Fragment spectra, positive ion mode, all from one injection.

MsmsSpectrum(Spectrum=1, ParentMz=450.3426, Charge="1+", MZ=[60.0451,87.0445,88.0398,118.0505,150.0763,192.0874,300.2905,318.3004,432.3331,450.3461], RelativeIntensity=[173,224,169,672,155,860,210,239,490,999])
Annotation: C23H48NO7+; most likely C23H47NO7 as [M+H]+. No structure assigned. Confidence 0.95. It comes off at 13.1 min.
Annotated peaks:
  60.0451: C2H6NO+
  87.0445: C4H7O2+
  88.0398: C3H6NO2+
  118.0505: C4H8NO3+
  150.0763: C5H12NO4+
  192.0874: C7H14NO5+
  300.2905: C18H38NO2+
  432.3331: C23H46NO6+
  450.3461: C23H48NO7+ (precursor)

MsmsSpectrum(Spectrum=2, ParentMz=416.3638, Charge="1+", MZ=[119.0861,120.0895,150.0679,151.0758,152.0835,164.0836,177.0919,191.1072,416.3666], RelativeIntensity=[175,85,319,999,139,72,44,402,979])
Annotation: Unknown. It comes off at 13.0 min.

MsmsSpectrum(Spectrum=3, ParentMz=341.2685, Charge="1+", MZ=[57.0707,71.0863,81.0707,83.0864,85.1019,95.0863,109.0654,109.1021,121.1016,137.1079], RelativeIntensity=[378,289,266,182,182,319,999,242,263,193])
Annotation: Ion formula C20H37O4+; adduct and structure open. Confidence 1.00. It comes off at 12.8 min.
Annotated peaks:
  57.0707: C4H9+
  71.0863: C5H11+
  81.0707: C6H9+
  83.0864: C6H11+
  85.1019: C6H13+
  95.0863: C7H11+
  109.0654: C7H9O+
  109.1021: C8H13+
  121.1016: C9H13+

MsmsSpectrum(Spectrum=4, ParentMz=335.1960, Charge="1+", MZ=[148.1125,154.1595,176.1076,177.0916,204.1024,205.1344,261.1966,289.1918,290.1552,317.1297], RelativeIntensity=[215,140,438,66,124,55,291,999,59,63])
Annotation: C18H27N2O4+; most likely C18H26N2O4 as [M+H]+. No structure assigned. Likely class: Carboxylic acids and derivatives. Confidence 0.83. It comes off at 12.9 min.
Annotated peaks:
  148.1125: C10H14N+
  154.1595: C10H20N+
  176.1076: C11H14NO+
  177.0916: C11H13O2+
  204.1024: C12H14NO2+
  205.1344: C12H17N2O+
  261.1966: C16H25N2O+
  289.1918: C17H25N2O2+

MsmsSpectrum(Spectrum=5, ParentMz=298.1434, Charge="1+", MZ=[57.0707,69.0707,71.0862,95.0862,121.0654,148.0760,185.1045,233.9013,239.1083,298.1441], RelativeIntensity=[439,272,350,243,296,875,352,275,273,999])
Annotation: Ion formula C18H20NO3+; adduct and structure open. Confidence 0.99. It comes off at 13.1 min.
Annotated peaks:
  57.0707: C4H9+
  69.0707: C5H9+
  71.0862: C5H11+
  95.0862: C7H11+
  121.0654: C8H9O+
  148.0760: C9H10NO+
  239.1083: C16H15O2+
  298.1441: C18H20NO3+ (precursor)

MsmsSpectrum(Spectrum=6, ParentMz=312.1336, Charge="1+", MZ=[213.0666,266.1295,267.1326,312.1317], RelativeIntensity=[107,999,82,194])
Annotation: C17H18N3O3+; most likely C17H17N3O3 as [M+H]+. No structure assigned. Confidence 0.96. It comes off at 13.0 min.
Possible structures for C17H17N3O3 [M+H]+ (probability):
  CC(C)C(NC(=O)c1cc2c(cn1)[nH]c1ccccc12)C(=O)O (0.31)
  CC(C)C(NC(=O)c1nccc2c1[nH]c1ccccc12)C(=O)O (in silico) (0.09)
  other (0.60)
Annotated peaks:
  213.0666: C12H9N2O2+
  266.1295: C16H16N3O+

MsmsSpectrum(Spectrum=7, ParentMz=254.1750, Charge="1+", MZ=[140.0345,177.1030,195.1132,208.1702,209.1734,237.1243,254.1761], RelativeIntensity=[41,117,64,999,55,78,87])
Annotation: Ion formula C14H24NO3+; adduct and structure open. Confidence 1.00. It comes off at 12.9 min.
Annotated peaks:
  140.0345: C6H6NO3+
  208.1702: C13H22NO+
  254.1761: C14H24NO3+ (precursor)

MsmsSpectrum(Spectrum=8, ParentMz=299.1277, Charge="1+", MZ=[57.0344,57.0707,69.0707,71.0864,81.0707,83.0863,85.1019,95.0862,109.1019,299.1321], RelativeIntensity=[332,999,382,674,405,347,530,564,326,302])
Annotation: Ion formula C18H19O4+; adduct and structure open. Confidence 0.98. It comes off at 13.1 min.
Annotated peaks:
  57.0344: C3H5O+
  57.0707: C4H9+
  69.0707: C5H9+
  71.0864: C5H11+
  81.0707: C6H9+
  83.0863: C6H11+
  85.1019: C6H13+
  95.0862: C7H11+
  109.1019: C8H13+
  299.1321: C18H19O4+ (precursor)

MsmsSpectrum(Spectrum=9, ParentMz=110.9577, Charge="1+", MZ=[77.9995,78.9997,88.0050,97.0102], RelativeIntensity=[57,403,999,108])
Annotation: No annotation. It comes off at 12.9 min.

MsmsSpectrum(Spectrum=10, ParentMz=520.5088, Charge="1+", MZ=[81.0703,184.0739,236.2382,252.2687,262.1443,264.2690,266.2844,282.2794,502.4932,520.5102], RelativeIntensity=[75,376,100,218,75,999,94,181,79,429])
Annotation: Level 4: C34H66NO2+. It comes off at 12.9 min.
Annotated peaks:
  81.0703: C6H9+
  236.2382: C16H30N+
  252.2687: C17H34N+
  264.2690: C18H34N+
  266.2844: C18H36N+
  282.2794: C18H36NO+
  520.5102: C34H66NO2+ (precursor)

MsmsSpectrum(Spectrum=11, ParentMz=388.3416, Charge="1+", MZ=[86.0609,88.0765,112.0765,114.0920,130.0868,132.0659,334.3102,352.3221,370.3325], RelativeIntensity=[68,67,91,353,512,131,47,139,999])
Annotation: C22H46NO4+; most likely C22H45NO4 as [M+H]+. No structure assigned. Confidence 0.98. It comes off at 12.8 min.
Annotated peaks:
  86.0609: C4H8NO+
  88.0765: C4H10NO+
  112.0765: C6H10NO+
  114.0920: C6H12NO+
  130.0868: C6H12NO2+
  132.0659: C5H10NO3+
  352.3221: C22H42NO2+
  370.3325: C22H44NO3+

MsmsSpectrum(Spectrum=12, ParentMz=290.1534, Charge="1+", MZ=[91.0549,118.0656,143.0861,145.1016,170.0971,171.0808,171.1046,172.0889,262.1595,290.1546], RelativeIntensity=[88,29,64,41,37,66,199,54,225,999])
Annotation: Tentative composition C20H20NO+. Confidence 0.84. It comes off at 13.0 min.
Annotated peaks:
  91.0549: C7H7+
  118.0656: C8H8N+
  143.0861: C11H11+
  145.1016: C11H13+
  170.0971: C12H12N+
  171.0808: C12H11O+
  171.1046: C12H13N+•
  172.0889: C12H12O+•
  262.1595: C19H20N+
  290.1546: C20H20NO+ (precursor)

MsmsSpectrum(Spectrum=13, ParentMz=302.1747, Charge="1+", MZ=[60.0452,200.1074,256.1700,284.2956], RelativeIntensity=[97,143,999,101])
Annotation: Tentative composition C18H24NO3+. Confidence 0.69. It comes off at 13.0 min.
Annotated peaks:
  60.0452: C2H6NO+
  200.1074: C13H14NO+
  256.1700: C17H22NO+

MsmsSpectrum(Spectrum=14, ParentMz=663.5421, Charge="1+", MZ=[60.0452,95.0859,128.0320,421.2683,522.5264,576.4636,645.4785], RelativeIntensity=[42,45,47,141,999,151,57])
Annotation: Lipid PE-Cer 34:0;O2 (C36H75N2O6P, [M+H]+); chains and positions are not fixed. Confidence 0.90. It comes off at 13.0 min.
Annotated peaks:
  60.0452: C2H6NO+
  95.0859: C7H11+
  522.5264: C34H68NO2+

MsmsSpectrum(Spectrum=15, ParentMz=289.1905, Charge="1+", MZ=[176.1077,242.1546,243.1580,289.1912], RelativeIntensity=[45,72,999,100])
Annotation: Unassigned. It comes off at 12.8 min.

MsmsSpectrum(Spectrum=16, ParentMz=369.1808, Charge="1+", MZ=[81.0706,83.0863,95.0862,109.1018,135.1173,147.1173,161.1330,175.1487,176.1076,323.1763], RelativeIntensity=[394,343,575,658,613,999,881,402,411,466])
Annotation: Tentative composition C21H25N2O4+. Another ion of the same compound would help confirm this. Confidence 0.61. It comes off at 13.0 min.
Annotated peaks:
  81.0706: C6H9+
  83.0863: C6H11+
  95.0862: C7H11+
  109.1018: C8H13+
  135.1173: C10H15+
  147.1173: C11H15+
  161.1330: C12H17+
  175.1487: C13H19+
  176.1076: C11H14NO+
  323.1763: C20H23N2O2+

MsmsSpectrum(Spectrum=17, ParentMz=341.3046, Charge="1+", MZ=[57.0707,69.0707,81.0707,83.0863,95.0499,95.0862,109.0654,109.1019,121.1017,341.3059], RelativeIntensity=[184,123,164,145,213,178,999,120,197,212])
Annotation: C21H41O3+; most likely C21H40O3 as [M+H]+. No structure assigned. Confidence 0.93. It comes off at 12.8 min.
Annotated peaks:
  57.0707: C4H9+
  69.0707: C5H9+
  81.0707: C6H9+
  83.0863: C6H11+
  95.0499: C6H7O+
  95.0862: C7H11+
  109.0654: C7H9O+
  109.1019: C8H13+
  121.1017: C9H13+
  341.3059: C21H41O3+ (precursor)

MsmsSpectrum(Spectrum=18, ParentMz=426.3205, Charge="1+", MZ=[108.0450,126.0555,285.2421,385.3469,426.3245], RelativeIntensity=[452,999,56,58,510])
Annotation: Ion formula C24H44NO5+; adduct and structure open. Confidence 0.97. It comes off at 12.8 min.
Annotated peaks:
  108.0450: C6H6NO+
  126.0555: C6H8NO2+
  426.3245: C24H44NO5+ (precursor)

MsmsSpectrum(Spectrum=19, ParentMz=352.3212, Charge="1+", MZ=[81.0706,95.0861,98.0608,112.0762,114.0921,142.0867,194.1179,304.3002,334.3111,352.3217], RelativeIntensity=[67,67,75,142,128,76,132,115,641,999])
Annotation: Ion formula C22H42NO2+; adduct and structure open. Confidence 0.99. It comes off at 12.9 min.
Annotated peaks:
  81.0706: C6H9+
  95.0861: C7H11+
  98.0608: C5H8NO+
  112.0762: C6H10NO+
  114.0921: C6H12NO+
  142.0867: C7H12NO2+
  304.3002: C21H38N+
  334.3111: C22H40NO+
  352.3217: C22H42NO2+ (precursor)

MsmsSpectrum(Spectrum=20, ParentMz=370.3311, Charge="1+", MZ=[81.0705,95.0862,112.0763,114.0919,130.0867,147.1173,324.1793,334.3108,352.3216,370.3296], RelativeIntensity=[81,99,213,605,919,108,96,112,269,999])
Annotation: Unassigned. It comes off at 12.8 min.

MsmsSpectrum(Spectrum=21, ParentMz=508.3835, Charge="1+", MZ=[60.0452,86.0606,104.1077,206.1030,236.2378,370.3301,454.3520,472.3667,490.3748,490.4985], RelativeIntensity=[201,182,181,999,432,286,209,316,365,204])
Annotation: C26H54NO8+; most likely C26H53NO8 as [M+H]+. No structure assigned. Confidence 0.95. It comes off at 12.9 min.
Annotated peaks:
  60.0452: C2H6NO+
  86.0606: C4H8NO+
  104.1077: C5H14NO+
  206.1030: C8H16NO5+
  236.2378: C16H30N+
  472.3667: C26H50NO6+
  490.3748: C26H52NO7+

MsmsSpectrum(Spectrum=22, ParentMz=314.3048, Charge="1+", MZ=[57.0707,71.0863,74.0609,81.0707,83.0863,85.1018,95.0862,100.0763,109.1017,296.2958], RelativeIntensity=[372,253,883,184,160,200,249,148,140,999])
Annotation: Ion formula C19H40NO2+; adduct and structure open. Confidence 1.00. It comes off at 12.8 min.
Annotated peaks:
  57.0707: C4H9+
  71.0863: C5H11+
  74.0609: C3H8NO+
  81.0707: C6H9+
  83.0863: C6H11+
  85.1018: C6H13+
  95.0862: C7H11+
  100.0763: C5H10NO+
  109.1017: C8H13+
  296.2958: C19H38NO+

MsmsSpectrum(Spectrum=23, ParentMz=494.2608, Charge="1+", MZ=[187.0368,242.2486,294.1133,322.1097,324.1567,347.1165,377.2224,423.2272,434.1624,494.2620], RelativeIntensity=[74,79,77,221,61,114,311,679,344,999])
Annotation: No annotation. It comes off at 13.0 min.

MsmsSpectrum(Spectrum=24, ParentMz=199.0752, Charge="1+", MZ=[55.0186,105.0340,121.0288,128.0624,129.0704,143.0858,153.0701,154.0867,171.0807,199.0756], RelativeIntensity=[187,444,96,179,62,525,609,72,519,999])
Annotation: Ion formula C13H11O2+; adduct and structure open. Confidence 1.00. It comes off at 12.9 min.
Annotated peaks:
  55.0186: C3H3O+
  105.0340: C7H5O+
  121.0288: C7H5O2+
  128.0624: C10H8+•
  129.0704: C10H9+
  143.0858: C11H11+
  153.0701: C12H9+
  171.0807: C12H11O+
  199.0756: C13H11O2+ (precursor)

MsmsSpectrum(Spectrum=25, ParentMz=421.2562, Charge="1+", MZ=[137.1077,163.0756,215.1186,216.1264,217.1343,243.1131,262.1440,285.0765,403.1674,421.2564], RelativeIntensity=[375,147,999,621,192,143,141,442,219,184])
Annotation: Not annotated. It comes off at 12.9 min.

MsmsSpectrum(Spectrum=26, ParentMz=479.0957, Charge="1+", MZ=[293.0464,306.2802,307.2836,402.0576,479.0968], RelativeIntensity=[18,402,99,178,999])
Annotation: Not annotated. It comes off at 13.0 min.

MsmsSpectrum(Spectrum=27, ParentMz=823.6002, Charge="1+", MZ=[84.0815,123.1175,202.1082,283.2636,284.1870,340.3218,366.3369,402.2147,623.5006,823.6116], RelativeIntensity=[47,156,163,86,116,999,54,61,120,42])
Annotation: Unknown. It comes off at 12.9 min.

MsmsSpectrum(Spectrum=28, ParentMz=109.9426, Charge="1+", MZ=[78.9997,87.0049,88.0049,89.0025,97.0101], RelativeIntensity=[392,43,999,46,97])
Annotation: Unassigned. It comes off at 13.0 min.

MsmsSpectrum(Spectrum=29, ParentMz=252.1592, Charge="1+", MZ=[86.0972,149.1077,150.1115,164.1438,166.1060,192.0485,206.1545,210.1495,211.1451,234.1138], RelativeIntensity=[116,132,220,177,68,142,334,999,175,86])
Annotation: C14H22NO3+; most likely C14H21NO3 as [M+H]+. No structure assigned. Confidence 0.91. It comes off at 12.8 min.
Annotated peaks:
  86.0972: C5H12N+
  164.1438: C11H18N+
  206.1545: C13H20NO+
  210.1495: C12H20NO2+

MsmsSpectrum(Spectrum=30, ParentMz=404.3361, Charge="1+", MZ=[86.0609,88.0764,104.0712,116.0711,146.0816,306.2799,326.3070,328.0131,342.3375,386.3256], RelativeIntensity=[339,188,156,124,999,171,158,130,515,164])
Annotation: Formula only (level 4): ion C22H46NO5+; adduct uncertain. It comes off at 13.0 min.
Annotated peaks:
  86.0609: C4H8NO+
  88.0764: C4H10NO+
  104.0712: C4H10NO2+
  116.0711: C5H10NO2+
  146.0816: C6H12NO3+
  306.2799: C20H36NO+
  326.3070: C20H40NO2+
  342.3375: C21H44NO2+

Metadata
Source given for the study: cereal vinegar sediment (food)
MS platform: Q Exactive HF-X
Extract: 80% methanol
Method: positive mode, HSS T3, Q Exactive HF-X
Material: cereal vinegar sediment
Project: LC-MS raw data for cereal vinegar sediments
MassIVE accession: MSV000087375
